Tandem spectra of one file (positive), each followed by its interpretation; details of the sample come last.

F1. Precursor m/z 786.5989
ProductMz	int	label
60.0815	3.8
86.0971	16.7	C5H12N+
91.9329	2.3
125.0001	10.6	C2H6O4P+
184.0738	100.0
185.0771	3.6
786.5987	4.4	C44H85NO8P+ (precursor)
Call: phosphatidylcholine; PC 36:2; C44H84NO8P; [M+H]+. It comes off at 1046 s.

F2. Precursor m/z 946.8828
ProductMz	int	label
67.0548	33.1	C5H7+
69.0706	13.3	C5H9+
71.0863	8.7	C5H11+
81.0705	37.7	C6H9+
83.0861	31.3	C6H11+
85.1015	8.0	C6H13+
88.1128	100.0
90.9769	6.2
91.0548	6.3	C7H7+
91.9302	7.7
93.0704	8.8	C7H9+
95.0861	40.0	C7H11+
97.1017	12.6	C7H13+
100.8689	5.8
102.1280	9.6
109.1017	27.1	C8H13+
121.1012	25.6	C9H13+
123.1167	6.2	C9H15+
126.0145	5.1
131.0533	5.6
135.1171	6.8	C10H15+
150.0536	6.2
160.1298	7.4
194.0614	5.4
349.3854	5.9	C25H49+
537.8473	6.1
547.4745	8.5	C35H63O4+
575.5021	10.8	C37H67O4+
647.5947	7.5
648.5938	9.5	C41H78NO4+
649.6086	24.8
673.6139	21.0	C44H81O4+
675.6309	56.1	C44H83O4+
676.6331	22.1
Call: Composition C60H116NO6+; not identified further. It comes off at 1053 s.

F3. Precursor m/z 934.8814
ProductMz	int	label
67.0550	45.8	C5H7+
69.0708	63.0	C5H9+
71.0863	76.3	C5H11+
79.0549	9.1	C6H7+
81.0707	83.1	C6H9+
83.0863	73.3	C6H11+
85.1019	47.7	C6H13+
88.1127	27.9
90.9774	10.7
93.0706	19.1	C7H9+
95.0862	89.4	C7H11+
97.1020	52.3	C7H13+
102.1281	11.2
107.0860	7.9	C8H11+
109.1017	53.9	C8H13+
111.1172	9.2	C8H15+
121.1014	21.7	C9H13+
123.1172	29.4	C9H15+
135.1173	20.7	C10H15+
137.1326	7.8	C10H17+
158.9639	7.6
184.0742	10.6
549.4889	9.6	C35H65O4+
577.5199	95.1	C37H69O4+
578.5195	21.3	C36H68NO4+
605.5525	31.6	C39H73O4+
633.5820	30.3	C41H77O4+
635.5960	69.3	C41H79O4+
636.5970	25.2
649.6055	7.0
661.6129	100.0	C43H81O4+
662.6157	30.7
663.6346	57.3	C43H83O4+
675.6274	8.2	C44H83O4+
689.6344	7.6
730.0980	6.9
Call: Composition C59H116NO6+; not identified further. It comes off at 1059 s.

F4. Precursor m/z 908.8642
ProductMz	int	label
67.0547	5.7	C5H7+
69.0705	6.1	C5H9+
71.0863	22.6	C5H11+
81.0706	15.7	C6H9+
83.0861	9.7	C6H11+
85.1019	12.3	C6H13+
88.1126	2.7
95.0862	19.2	C7H11+
97.1016	8.4	C7H13+
102.1283	3.1
109.1014	10.6	C8H13+
123.1170	3.4
607.5669	100.0	C39H75O4+
608.5693	27.8
Call: triacylglycerol; TG 54:0; C57H110O6; [M+NH4]+. It comes off at 1064 s.

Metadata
Acquired on: Q-Exactive
Preparation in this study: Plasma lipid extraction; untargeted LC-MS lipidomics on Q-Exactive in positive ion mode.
Sample metadata: run type: pooled QC
Project: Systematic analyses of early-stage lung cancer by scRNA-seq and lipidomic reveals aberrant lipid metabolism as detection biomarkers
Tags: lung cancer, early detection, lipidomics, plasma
